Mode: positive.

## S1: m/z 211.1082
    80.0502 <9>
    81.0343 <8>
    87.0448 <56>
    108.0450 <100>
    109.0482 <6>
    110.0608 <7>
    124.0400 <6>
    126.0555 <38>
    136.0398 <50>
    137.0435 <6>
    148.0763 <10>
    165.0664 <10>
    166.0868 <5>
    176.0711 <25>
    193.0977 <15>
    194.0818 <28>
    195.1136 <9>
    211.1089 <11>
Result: Ion formula C10H15N2O3+; adduct and structure open. Confidence 0.99. tR 61 s.
Peak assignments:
- 80.0502 = C5H6N+ loss of C5H9NO3
- 81.0343 = C5H5O+ loss of C5H10N2O2
- 87.0448 = C4H7O2+ loss of C6H8N2O
- 108.0450 = C6H6NO+ loss of C4H9NO2
- 110.0608 = C6H8NO+ loss of C4H7NO2
- 124.0400 = C6H6NO2+ loss of C4H9NO
- 126.0555 = C6H8NO2+ loss of C4H7NO
- 136.0398 = C7H6NO2+ loss of C3H9NO
- 148.0763 = C9H10NO+ loss of CH5NO2
- 165.0664 = C8H9N2O2+ loss of C2H6O
- 166.0868 = C9H12NO2+ loss of CH3NO
- 176.0711 = C10H10NO2+ loss of H2O + NH3
- 193.0977 = C10H13N2O2+ loss of H2O
- 194.0818 = C10H12NO3+ loss of NH3
- 211.1089 = precursor

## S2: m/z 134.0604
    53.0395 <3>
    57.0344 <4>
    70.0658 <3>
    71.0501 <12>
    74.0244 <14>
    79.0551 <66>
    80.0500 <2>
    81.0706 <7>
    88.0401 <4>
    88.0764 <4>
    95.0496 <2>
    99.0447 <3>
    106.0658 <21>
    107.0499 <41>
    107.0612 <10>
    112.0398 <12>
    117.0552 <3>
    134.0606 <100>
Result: Ion formula C8H8NO+; adduct and structure open. Confidence 1.00. tR 61 s.
Peak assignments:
- 53.0395 = C4H5+ loss of C4H3NO
- 57.0344 = C3H5O+ loss of C5H3N
- 79.0551 = C6H7+ loss of C2HNO
- 106.0658 = C7H8N+ loss of CO
- 107.0499 = C7H7O+ loss of HCN
- 134.0606 = precursor
Candidates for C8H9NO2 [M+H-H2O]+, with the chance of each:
- 0.31 1,2,3,6-Tetrahydrophthalimide, O=C1NC(=O)C2CC=CCC12
- 0.04 Phenylglycine, NC(C(=O)O)c1ccccc1
- 0.65 other

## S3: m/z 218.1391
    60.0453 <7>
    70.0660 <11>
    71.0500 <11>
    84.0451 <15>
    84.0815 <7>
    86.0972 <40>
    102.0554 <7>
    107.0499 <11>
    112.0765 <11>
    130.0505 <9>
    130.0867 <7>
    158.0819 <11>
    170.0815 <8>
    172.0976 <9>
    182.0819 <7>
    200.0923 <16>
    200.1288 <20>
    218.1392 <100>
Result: Ion formula C10H20NO4+; adduct and structure open. Confidence 0.99. tR 61 s.
Peak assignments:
- 60.0453 = C2H6NO+ loss of C8H14O3
- 70.0660 = C4H8N+ loss of C6H12O4
- 71.0500 = C4H7O+ loss of C6H13NO3
- 84.0451 = C4H6NO+ loss of C6H14O3
- 84.0815 = C5H10N+ loss of C5H10O4
- 86.0972 = C5H12N+ loss of C5H8O4
- 102.0554 = C4H8NO2+ loss of C6H12O2
- 107.0499 = C7H7O+ loss of C3H13NO3
- 112.0765 = C6H10NO+ loss of C4H10O3
- 130.0505 = C5H8NO3+ loss of C5H12O
- 130.0867 = C6H12NO2+ loss of C4H8O2
- 158.0819 = C7H12NO3+ loss of C3H8O
- 170.0815 = C8H12NO3+ loss of C2H8O
- 172.0976 = C8H14NO3+ loss of C2H6O
- 200.1288 = C10H18NO3+ loss of H2O
- 218.1392 = precursor

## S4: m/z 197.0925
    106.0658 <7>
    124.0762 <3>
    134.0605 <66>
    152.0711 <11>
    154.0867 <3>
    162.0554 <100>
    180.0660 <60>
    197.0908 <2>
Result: Ion formula C9H13N2O3+; adduct and structure open. Confidence 0.99. tR 61 s.
Peak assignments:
- 106.0658 = C7H8N+ loss of C2H5NO3
- 134.0605 = C8H8NO+ loss of CH5NO2
- 152.0711 = C8H10NO2+ loss of CH3NO
- 162.0554 = C9H8NO2+ loss of H2O + NH3
- 180.0660 = C9H10NO3+ loss of NH3
- 197.0908 = precursor

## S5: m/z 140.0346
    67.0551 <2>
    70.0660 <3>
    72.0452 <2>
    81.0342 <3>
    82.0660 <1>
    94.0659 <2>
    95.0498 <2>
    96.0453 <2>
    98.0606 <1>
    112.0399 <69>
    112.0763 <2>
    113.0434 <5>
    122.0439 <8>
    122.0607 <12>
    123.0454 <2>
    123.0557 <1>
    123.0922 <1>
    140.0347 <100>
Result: Ion C6H6NO3+, likely [M+H]+ of C6H5NO3; structure open. Confidence 0.96. tR 61 s.
Peak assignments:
- 112.0399 = C5H6NO2+ loss of CO
- 140.0347 = precursor

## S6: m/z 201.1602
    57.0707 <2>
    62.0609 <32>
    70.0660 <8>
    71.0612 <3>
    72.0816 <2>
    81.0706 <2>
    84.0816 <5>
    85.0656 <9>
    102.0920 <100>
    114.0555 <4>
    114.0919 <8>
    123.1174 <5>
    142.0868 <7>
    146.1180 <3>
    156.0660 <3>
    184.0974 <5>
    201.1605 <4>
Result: Ion formula C10H21N2O2+; adduct and structure open. Confidence 0.94. tR 61 s.
Peak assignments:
- 62.0609 = C2H8NO+ loss of C8H13NO
- 70.0660 = C4H8N+ loss of C6H13NO2
- 84.0816 = C5H10N+ loss of C5H11NO2
- 85.0656 = C5H9O+ loss of C5H12N2O
- 102.0920 = C5H12NO+ loss of C5H9NO
- 114.0919 = C6H12NO+ loss of C4H9NO
- 123.1174 = C9H15+ loss of CH6N2O2
- 142.0868 = C7H12NO2+ loss of C3H9N
- 201.1605 = precursor

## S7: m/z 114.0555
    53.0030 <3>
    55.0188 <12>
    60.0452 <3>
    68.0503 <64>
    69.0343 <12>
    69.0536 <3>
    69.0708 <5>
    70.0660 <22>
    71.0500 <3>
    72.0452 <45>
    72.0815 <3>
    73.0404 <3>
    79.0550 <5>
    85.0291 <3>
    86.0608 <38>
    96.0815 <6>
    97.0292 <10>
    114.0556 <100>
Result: Ion formula C5H8NO2+; adduct and structure open. Confidence 1.00. tR 61 s.
Peak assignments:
- 53.0030 = C3HO+ loss of C2H7NO
- 55.0188 = C3H3O+ loss of C2H5NO
- 60.0452 = C2H6NO+ loss of C3H2O
- 68.0503 = C4H6N+ loss of CH2O2
- 69.0343 = C4H5O+ loss of CH3NO
- 70.0660 = C4H8N+ loss of CO2
- 71.0500 = C4H7O+ loss of HNCO
- 72.0452 = C3H6NO+ loss of C2H2O
- 85.0291 = C4H5O2+ loss of CH3N
- 86.0608 = C4H8NO+ loss of CO
- 97.0292 = C5H5O2+ loss of NH3
- 114.0556 = precursor

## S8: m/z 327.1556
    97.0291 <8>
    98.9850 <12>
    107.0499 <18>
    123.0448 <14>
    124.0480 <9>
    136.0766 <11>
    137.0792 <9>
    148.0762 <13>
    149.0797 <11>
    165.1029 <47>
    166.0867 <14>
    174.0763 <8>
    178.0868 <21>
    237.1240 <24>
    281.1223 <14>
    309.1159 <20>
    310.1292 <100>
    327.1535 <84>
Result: Unknown. tR 61 s.

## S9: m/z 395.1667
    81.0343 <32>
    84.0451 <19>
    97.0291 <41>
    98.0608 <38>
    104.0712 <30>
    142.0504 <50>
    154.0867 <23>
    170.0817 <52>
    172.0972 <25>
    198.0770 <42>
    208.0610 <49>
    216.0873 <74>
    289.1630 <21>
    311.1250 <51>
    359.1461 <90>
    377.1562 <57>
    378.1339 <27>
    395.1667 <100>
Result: Ion C15H27N2O10+, likely [M+H]+ of C15H26N2O10; structure open. Confidence 0.98. tR 62 s.
Peak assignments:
- 81.0343 = C5H5O+
- 84.0451 = C4H6NO+
- 97.0291 = C5H5O2+
- 98.0608 = C5H8NO+
- 104.0712 = C4H10NO2+
- 142.0504 = C6H8NO3+
- 154.0867 = C8H12NO2+
- 170.0817 = C8H12NO3+
- 172.0972 = C8H14NO3+
- 198.0770 = C9H12NO4+ loss of C6H15NO6
- 208.0610 = C10H10NO4+ loss of C5H17NO6
- 216.0873 = C9H14NO5+ loss of C6H13NO5
- 311.1250 = C14H19N2O6+ loss of CH8O4
- 359.1461 = C15H23N2O8+ loss of 2 H2O
- 395.1667 = precursor

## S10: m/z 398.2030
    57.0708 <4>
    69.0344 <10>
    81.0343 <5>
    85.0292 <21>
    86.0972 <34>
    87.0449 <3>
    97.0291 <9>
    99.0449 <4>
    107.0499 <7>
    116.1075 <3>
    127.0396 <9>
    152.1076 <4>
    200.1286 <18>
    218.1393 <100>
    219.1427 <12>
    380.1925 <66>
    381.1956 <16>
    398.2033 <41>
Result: Ion formula C16H32NO10+; adduct and structure open. Class: Organooxygen compounds. Confidence 0.97. tR 62 s.
Peak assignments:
- 57.0708 = C4H9+
- 69.0344 = C4H5O+
- 81.0343 = C5H5O+
- 85.0292 = C4H5O2+
- 86.0972 = C5H12N+
- 97.0291 = C5H5O2+
- 107.0499 = C7H7O+
- 127.0396 = C6H7O3+
- 200.1286 = C10H18NO3+ loss of C6H14O7
- 218.1393 = C10H20NO4+ loss of C6H12O6
- 380.1925 = C16H30NO9+ loss of H2O
- 398.2033 = precursor

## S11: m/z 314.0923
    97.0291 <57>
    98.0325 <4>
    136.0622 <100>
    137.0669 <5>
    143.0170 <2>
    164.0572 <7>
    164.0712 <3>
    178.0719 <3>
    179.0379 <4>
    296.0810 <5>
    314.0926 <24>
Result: [M+H]+ of 5'-Deoxy-5'-(methylsulfinyl)adenosine (C11H15N5O4S); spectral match. C1(O)C(CS(C)=O)OC(n2cnc3c(N)ncnc32)C1O. (5'-deoxyribonucleosides). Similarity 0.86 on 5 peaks. tR 62 s.
Peak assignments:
- 97.0291 = C5H5O2+
- 136.0622 = C5H6N5+ protonated adenine
- 143.0170 = C6H7O2S+ loss of C5H9N5O2
- 164.0572 = C6H6N5O+ loss of C5H10O3S
- 314.0926 = precursor

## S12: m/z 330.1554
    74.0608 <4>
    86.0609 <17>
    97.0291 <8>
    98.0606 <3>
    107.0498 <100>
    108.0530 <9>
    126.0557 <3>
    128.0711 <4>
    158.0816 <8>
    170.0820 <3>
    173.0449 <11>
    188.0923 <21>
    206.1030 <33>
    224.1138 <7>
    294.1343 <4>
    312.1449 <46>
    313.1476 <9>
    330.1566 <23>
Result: Ion C15H24NO7+, likely [M+H]+ of C15H23NO7; structure open. Confidence 0.98. tR 62 s.
Peak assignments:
- 74.0608 = C3H8NO+
- 86.0609 = C4H8NO+
- 97.0291 = C5H5O2+
- 107.0498 = C7H7O+
- 158.0816 = C7H12NO3+ loss of C8H12O4
- 173.0449 = C7H9O5+ loss of C8H15NO2
- 188.0923 = C8H14NO4+ loss of C7H10O3
- 206.1030 = C8H16NO5+ loss of C7H8O2
- 224.1138 = C8H18NO6+ loss of C7H6O
- 294.1343 = C15H20NO5+ loss of 2 H2O
- 312.1449 = C15H22NO6+ loss of H2O
- 330.1566 = precursor

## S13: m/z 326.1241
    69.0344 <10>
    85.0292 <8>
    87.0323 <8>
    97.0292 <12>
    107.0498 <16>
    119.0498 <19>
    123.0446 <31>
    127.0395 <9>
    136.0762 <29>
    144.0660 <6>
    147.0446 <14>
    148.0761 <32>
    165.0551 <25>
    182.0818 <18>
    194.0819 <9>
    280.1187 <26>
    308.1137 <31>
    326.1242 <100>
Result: Ion formula C15H20NO7+; adduct and structure open. Class: Carboxylic acids and derivatives. Confidence 1.00. tR 63 s.
Peak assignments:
- 69.0344 = C4H5O+
- 85.0292 = C4H5O2+
- 97.0292 = C5H5O2+
- 107.0498 = C7H7O+
- 119.0498 = C8H7O+
- 123.0446 = C7H7O2+
- 127.0395 = C6H7O3+ loss of C9H13NO4
- 136.0762 = C8H10NO+ loss of C7H10O6
- 144.0660 = C6H10NO3+ loss of C9H10O4
- 147.0446 = C9H7O2+ loss of C6H13NO5
- 148.0761 = C9H10NO+ loss of C6H10O6
- 165.0551 = C9H9O3+ loss of C6H11NO4
- 182.0818 = C9H12NO3+ loss of C6H8O4
- 194.0819 = C10H12NO3+ loss of C5H8O4
- 280.1187 = C14H18NO5+ loss of CH2O2
- 308.1137 = C15H18NO6+ loss of H2O
- 326.1242 = precursor

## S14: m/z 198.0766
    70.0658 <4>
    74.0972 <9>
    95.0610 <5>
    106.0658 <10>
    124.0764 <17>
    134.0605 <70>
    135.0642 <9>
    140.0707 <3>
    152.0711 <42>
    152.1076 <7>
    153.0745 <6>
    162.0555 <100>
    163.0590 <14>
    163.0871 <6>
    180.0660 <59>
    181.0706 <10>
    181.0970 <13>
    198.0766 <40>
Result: Ion formula C9H12NO4+; adduct and structure open. Confidence 1.00. tR 63 s.
Peak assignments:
- 106.0658 = C7H8N+ loss of C2H4O4
- 124.0764 = C7H10NO+ loss of C2H2O3
- 134.0605 = C8H8NO+ loss of CH2O2 + H2O
- 152.0711 = C8H10NO2+ loss of CH2O2
- 162.0555 = C9H8NO2+ loss of 2 H2O
- 180.0660 = C9H10NO3+ loss of H2O
- 198.0766 = precursor

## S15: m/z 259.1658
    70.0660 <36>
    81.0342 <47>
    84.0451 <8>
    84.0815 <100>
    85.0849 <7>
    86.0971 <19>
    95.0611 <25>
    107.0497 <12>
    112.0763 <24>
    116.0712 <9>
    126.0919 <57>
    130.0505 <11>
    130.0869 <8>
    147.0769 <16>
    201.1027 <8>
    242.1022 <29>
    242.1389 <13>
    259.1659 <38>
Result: Ion formula C12H23N2O4+; adduct and structure open. Confidence 0.99. tR 63 s.
Peak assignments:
- 70.0660 = C4H8N+ loss of C8H15NO4
- 81.0342 = C5H5O+ loss of C7H18N2O3
- 84.0451 = C4H6NO+ loss of C8H17NO3
- 84.0815 = C5H10N+ loss of C7H13NO4
- 86.0971 = C5H12N+ loss of C7H11NO4
- 95.0611 = C5H7N2+ loss of C7H16O4
- 107.0497 = C7H7O+ loss of C5H16N2O3
- 112.0763 = C6H10NO+ loss of C6H13NO3
- 116.0712 = C5H10NO2+ loss of C7H13NO2
- 126.0919 = C7H12NO+ loss of C5H11NO3
- 130.0505 = C5H8NO3+ loss of C7H15NO
- 130.0869 = C6H12NO2+ loss of C6H11NO2
- 147.0769 = C5H11N2O3+ loss of C7H12O
- 259.1659 = precursor

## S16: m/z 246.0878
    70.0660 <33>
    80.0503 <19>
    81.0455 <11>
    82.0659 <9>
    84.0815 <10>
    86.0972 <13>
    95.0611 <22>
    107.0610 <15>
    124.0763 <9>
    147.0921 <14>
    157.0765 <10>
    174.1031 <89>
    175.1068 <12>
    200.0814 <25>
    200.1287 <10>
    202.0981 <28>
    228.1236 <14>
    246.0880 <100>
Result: Ion formula probably C12H12N3O3+. Confidence 0.88. tR 63 s.
Peak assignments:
- 70.0660 = C4H8N+ loss of C8H4N2O3
- 80.0503 = C5H6N+ loss of C7H6N2O3
- 81.0455 = C4H5N2+ loss of C8H7NO3
- 82.0659 = C5H8N+ loss of C7H4N2O3
- 95.0611 = C5H7N2+ loss of C7H5NO3
- 107.0610 = C6H7N2+ loss of C6H5NO3
- 147.0921 = C9H11N2+ loss of C3HNO3
- 157.0765 = C10H9N2+ loss of C2H3NO3
- 174.1031 = C10H12N3+ loss of C2O3
- 202.0981 = C11H12N3O+ loss of CO2
- 246.0880 = precursor

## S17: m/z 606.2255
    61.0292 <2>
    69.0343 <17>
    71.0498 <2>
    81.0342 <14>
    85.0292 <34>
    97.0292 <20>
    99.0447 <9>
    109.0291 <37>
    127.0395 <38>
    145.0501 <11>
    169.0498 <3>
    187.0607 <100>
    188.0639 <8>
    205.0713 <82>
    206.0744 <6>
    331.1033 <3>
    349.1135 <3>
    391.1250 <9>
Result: Ion C22H40NO18+, likely [M+NH4]+ of C22H36O18; structure open. Class: Organooxygen compounds. Confidence 0.99. tR 63 s.
Peak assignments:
- 69.0343 = C4H5O+
- 81.0342 = C5H5O+
- 85.0292 = C4H5O2+
- 97.0292 = C5H5O2+
- 99.0447 = C5H7O2+
- 109.0291 = C6H5O2+
- 127.0395 = C6H7O3+
- 145.0501 = C6H9O4+
- 187.0607 = C8H11O5+
- 205.0713 = C8H13O6+

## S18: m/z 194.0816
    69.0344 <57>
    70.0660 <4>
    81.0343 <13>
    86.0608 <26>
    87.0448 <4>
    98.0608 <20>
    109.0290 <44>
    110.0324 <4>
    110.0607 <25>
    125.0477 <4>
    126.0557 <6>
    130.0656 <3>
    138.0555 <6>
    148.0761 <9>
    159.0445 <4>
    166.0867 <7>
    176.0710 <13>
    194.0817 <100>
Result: Ion formula C10H12NO3+; adduct and structure open. May be an in-source fragment. Confidence 1.00. tR 63 s.
Peak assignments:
- 69.0344 = C4H5O+ loss of C6H7NO2
- 70.0660 = C4H8N+ loss of C6H4O3
- 81.0343 = C5H5O+ loss of C5H7NO2
- 86.0608 = C4H8NO+ loss of C6H4O2
- 87.0448 = C4H7O2+ loss of C6H5NO
- 98.0608 = C5H8NO+ loss of C5H4O2
- 109.0290 = C6H5O2+ loss of C4H7NO
- 110.0607 = C6H8NO+ loss of C4H4O2
- 126.0557 = C6H8NO2+ loss of C4H4O
- 130.0656 = C9H8N+ loss of CH2O2 + H2O
- 138.0555 = C7H8NO2+ loss of C3H4O
- 148.0761 = C9H10NO+ loss of CH2O2
- 159.0445 = C10H7O2+ loss of H2O + NH3
- 166.0867 = C9H12NO2+ loss of CO
- 176.0710 = C10H10NO2+ loss of H2O
- 194.0817 = precursor

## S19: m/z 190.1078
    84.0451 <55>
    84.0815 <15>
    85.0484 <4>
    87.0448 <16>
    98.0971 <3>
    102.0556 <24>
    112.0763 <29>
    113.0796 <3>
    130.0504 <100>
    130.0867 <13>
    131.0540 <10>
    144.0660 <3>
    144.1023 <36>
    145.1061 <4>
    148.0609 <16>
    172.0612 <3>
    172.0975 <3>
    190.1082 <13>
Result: Ion formula C8H16NO4+; adduct and structure open. Class: Carboxylic acids and derivatives. Confidence 1.00. tR 63 s.
Peak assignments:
- 84.0451 = C4H6NO+ loss of C4H10O3
- 84.0815 = C5H10N+ loss of C3H6O4
- 87.0448 = C4H7O2+ loss of C4H9NO2
- 102.0556 = C4H8NO2+ loss of C4H8O2
- 112.0763 = C6H10NO+ loss of C2H6O3
- 130.0504 = C5H8NO3+ loss of C3H8O
- 130.0867 = C6H12NO2+ loss of C2H4O2
- 144.1023 = C7H14NO2+ loss of CH2O2
- 148.0609 = C5H10NO4+ loss of C3H6
- 190.1082 = precursor

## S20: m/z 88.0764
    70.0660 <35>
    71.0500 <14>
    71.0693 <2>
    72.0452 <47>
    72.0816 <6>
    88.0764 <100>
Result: Ion formula C4H10NO+; adduct and structure open. Confidence 0.91. tR 64 s.
Peak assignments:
- 70.0660 = C4H8N+ loss of H2O
- 71.0500 = C4H7O+ loss of NH3
- 72.0452 = C3H6NO+ loss of CH4
- 88.0764 = precursor
Candidates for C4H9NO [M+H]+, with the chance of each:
- 0.14 Dimethylacetamide, CC(=O)N(C)C
- 0.13 Isobutyramide, CC(C)C(N)=O
- 0.07 1-amino-2-methylcyclopropan-1-ol, CC1CC1(N)O
- 0.05 2-amino-2-methylcyclopropan-1-ol, CC1(N)CC1O
- 0.03 Butyramide, CCCC(N)=O
- 0.58 other

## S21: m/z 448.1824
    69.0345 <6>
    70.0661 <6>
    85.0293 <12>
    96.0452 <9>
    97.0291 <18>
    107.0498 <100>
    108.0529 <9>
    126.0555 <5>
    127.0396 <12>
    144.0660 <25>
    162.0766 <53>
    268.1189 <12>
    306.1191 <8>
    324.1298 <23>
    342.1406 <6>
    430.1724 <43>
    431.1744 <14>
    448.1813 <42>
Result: Ion formula C19H30NO11+; adduct and structure open. Confidence 1.00. tR 64 s.
Peak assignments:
- 69.0345 = C4H5O+
- 70.0661 = C4H8N+
- 85.0293 = C4H5O2+
- 96.0452 = C5H6NO+
- 97.0291 = C5H5O2+
- 107.0498 = C7H7O+
- 126.0555 = C6H8NO2+
- 127.0396 = C6H7O3+
- 144.0660 = C6H10NO3+
- 162.0766 = C6H12NO4+
- 268.1189 = C13H18NO5+ loss of C6H12O6
- 306.1191 = C12H20NO8+ loss of C7H10O3
- 324.1298 = C12H22NO9+ loss of C7H8O2
- 342.1406 = C12H24NO10+ loss of C7H6O
- 430.1724 = C19H28NO10+ loss of H2O
- 448.1813 = precursor

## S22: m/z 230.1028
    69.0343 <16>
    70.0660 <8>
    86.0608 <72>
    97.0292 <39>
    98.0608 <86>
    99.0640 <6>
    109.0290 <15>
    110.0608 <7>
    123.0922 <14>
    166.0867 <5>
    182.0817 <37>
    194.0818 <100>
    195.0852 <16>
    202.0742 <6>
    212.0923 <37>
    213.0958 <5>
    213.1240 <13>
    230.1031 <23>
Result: Ion formula C10H16NO5+; adduct and structure open. Confidence 1.00. tR 64 s.
Peak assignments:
- 69.0343 = C4H5O+ loss of C6H11NO4
- 70.0660 = C4H8N+ loss of C6H8O5
- 86.0608 = C4H8NO+ loss of C6H8O4
- 97.0292 = C5H5O2+ loss of C5H11NO3
- 98.0608 = C5H8NO+ loss of C5H8O4
- 109.0290 = C6H5O2+ loss of C4H11NO3
- 110.0608 = C6H8NO+ loss of C4H8O4
- 166.0867 = C9H12NO2+ loss of CH2O2 + H2O
- 182.0817 = C9H12NO3+ loss of CH4O2
- 194.0818 = C10H12NO3+ loss of 2 H2O
- 212.0923 = C10H14NO4+ loss of H2O
- 230.1031 = precursor
Candidates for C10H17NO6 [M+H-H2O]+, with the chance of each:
- 0.21 1-[(2,3,4,5-tetrahydroxyoxan-2-yl)methyl]pyrrolidin-2-one, O=C1CCCN1CC1(O)OCC(O)C(O)C1O
- 0.08 O=C1CCCN1CC1(O)OC(CO)C(O)C1O (in silico)
- 0.71 other

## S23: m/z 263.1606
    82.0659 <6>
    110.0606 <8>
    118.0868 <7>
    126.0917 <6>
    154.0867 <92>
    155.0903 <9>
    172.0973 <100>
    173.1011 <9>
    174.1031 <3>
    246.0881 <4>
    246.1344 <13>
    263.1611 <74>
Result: Ion C11H23N2O5+, likely [M+H]+ of C11H22N2O5; structure open. Confidence 0.87. tR 65 s.
Peak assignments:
- 82.0659 = C5H8N+ loss of C6H15NO5
- 110.0606 = C6H8NO+ loss of C5H15NO4
- 118.0868 = C5H12NO2+ loss of C6H11NO3
- 126.0917 = C7H12NO+ loss of C4H11NO4
- 154.0867 = C8H12NO2+ loss of C3H11NO3
- 172.0973 = C8H14NO3+ loss of C3H9NO2
- 246.1344 = C11H20NO5+ loss of NH3
- 263.1611 = precursor

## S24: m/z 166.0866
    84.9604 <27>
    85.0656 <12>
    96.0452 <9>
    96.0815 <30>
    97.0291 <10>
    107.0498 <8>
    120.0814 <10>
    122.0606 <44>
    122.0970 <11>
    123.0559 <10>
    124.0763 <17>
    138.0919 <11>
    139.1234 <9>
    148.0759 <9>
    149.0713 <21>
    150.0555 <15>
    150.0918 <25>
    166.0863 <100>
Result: Ion formula C9H12NO2+; adduct and structure open. Confidence 0.99. tR 65 s.
Peak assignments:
- 85.0656 = C5H9O+ loss of C4H3NO
- 96.0452 = C5H6NO+ loss of C4H6O
- 96.0815 = C6H10N+ loss of C3H2O2
- 97.0291 = C5H5O2+ loss of C4H7N
- 107.0498 = C7H7O+ loss of C2H5NO
- 120.0814 = C8H10N+ loss of CH2O2
- 122.0606 = C7H8NO+ loss of C2H4O
- 122.0970 = C8H12N+ loss of CO2
- 124.0763 = C7H10NO+ loss of C2H2O
- 138.0919 = C8H12NO+ loss of CO
- 148.0759 = C9H10NO+ loss of H2O
- 150.0555 = C8H8NO2+ loss of CH4
- 166.0863 = precursor

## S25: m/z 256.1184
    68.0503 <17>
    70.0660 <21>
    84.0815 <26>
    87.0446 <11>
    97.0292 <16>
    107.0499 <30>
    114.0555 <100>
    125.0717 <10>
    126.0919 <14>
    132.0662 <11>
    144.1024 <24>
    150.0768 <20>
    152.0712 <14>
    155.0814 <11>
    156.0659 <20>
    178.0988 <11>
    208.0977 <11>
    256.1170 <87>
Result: No confident match or formula. tR 65 s.

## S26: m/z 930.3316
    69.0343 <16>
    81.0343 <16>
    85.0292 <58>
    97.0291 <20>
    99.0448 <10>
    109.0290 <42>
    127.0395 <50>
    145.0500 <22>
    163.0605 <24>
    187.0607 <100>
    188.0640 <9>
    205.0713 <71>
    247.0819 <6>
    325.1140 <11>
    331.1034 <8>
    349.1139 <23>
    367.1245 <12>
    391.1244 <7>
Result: Ion C34H60NO28+, likely [M+NH4]+ of C34H56O28; structure open. Class: Organooxygen compounds. Confidence 0.93. tR 65 s.
Peak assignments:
- 69.0343 = C4H5O+
- 81.0343 = C5H5O+
- 85.0292 = C4H5O2+
- 97.0291 = C5H5O2+
- 99.0448 = C5H7O2+
- 109.0290 = C6H5O2+
- 127.0395 = C6H7O3+
- 145.0500 = C6H9O4+
- 163.0605 = C6H11O5+
- 187.0607 = C8H11O5+
- 205.0713 = C8H13O6+
- 247.0819 = C10H15O7+
- 325.1140 = C12H21O10+
- 331.1034 = C14H19O9+
- 349.1139 = C14H21O10+
- 367.1245 = C14H23O11+
- 391.1244 = C16H23O11+

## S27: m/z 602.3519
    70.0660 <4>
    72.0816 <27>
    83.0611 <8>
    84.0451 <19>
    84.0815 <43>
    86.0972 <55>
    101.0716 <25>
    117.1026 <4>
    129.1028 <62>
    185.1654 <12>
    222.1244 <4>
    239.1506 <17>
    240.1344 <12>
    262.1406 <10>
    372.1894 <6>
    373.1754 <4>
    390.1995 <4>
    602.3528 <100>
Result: Ion C26H48N7O9+, likely [M+H]+ of C26H47N7O9; structure open. Class: Carboxylic acids and derivatives. Confidence 1.00. tR 65 s.
Peak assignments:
- 70.0660 = C4H8N+
- 72.0816 = C4H10N+
- 83.0611 = C4H7N2+
- 84.0451 = C4H6NO+
- 84.0815 = C5H10N+
- 86.0972 = C5H12N+
- 101.0716 = C4H9N2O+
- 117.1026 = C5H13N2O+
- 129.1028 = C6H13N2O+
- 185.1654 = C10H21N2O+
- 222.1244 = C11H16N3O2+
- 240.1344 = C9H16N6O2+•
- 262.1406 = C10H20N3O5+
- 372.1894 = C15H26N5O6+
- 390.1995 = C15H28N5O7+
- 602.3528 = precursor
Candidates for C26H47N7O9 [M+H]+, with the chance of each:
- 0.12 CCC(C)C(N)C(=O)NC(C(=O)NC(CCC(N)=O)C(=O)NC(CCCCN)C(=O)NC(CC(=O)O)C(=O)O)C(C)C (in silico)
- 0.88 other

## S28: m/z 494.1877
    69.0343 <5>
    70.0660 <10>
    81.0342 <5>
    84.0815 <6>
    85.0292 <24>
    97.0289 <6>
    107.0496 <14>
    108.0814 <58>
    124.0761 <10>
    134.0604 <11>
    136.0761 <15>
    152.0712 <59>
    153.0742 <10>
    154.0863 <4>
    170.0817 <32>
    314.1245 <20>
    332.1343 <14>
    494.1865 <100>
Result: Ion formula C20H32NO13+; adduct and structure open. Confidence 1.00. tR 66 s.
Peak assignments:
- 69.0343 = C4H5O+
- 70.0660 = C4H8N+
- 81.0342 = C5H5O+
- 84.0815 = C5H10N+
- 85.0292 = C4H5O2+
- 97.0289 = C5H5O2+
- 107.0496 = C7H7O+
- 108.0814 = C7H10N+
- 124.0761 = C7H10NO+
- 134.0604 = C8H8NO+
- 136.0761 = C8H10NO+
- 152.0712 = C8H10NO2+
- 154.0863 = C8H12NO2+
- 170.0817 = C8H12NO3+
- 314.1245 = C14H20NO7+ loss of C6H12O6
- 494.1865 = precursor

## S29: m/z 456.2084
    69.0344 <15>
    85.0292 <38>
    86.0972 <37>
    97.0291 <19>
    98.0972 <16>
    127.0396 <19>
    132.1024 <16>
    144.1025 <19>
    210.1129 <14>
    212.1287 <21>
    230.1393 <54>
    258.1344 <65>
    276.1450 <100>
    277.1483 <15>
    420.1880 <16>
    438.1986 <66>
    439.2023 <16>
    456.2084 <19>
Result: Ion formula C18H34NO12+; adduct and structure open. Confidence 1.00. tR 67 s.
Peak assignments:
- 69.0344 = C4H5O+
- 85.0292 = C4H5O2+
- 86.0972 = C5H12N+
- 97.0291 = C5H5O2+
- 98.0972 = C6H12N+
- 127.0396 = C6H7O3+
- 132.1024 = C6H14NO2+
- 144.1025 = C7H14NO2+
- 210.1129 = C11H16NO3+
- 212.1287 = C11H18NO3+
- 230.1393 = C11H20NO4+
- 258.1344 = C12H20NO5+ loss of C6H14O7
- 276.1450 = C12H22NO6+ loss of C6H12O6
- 420.1880 = C18H30NO10+ loss of 2 H2O
- 438.1986 = C18H32NO11+ loss of H2O
- 456.2084 = precursor

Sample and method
Species: Cyrtopodium glutiniferum
MS platform: Q Exactive Plus
Preparation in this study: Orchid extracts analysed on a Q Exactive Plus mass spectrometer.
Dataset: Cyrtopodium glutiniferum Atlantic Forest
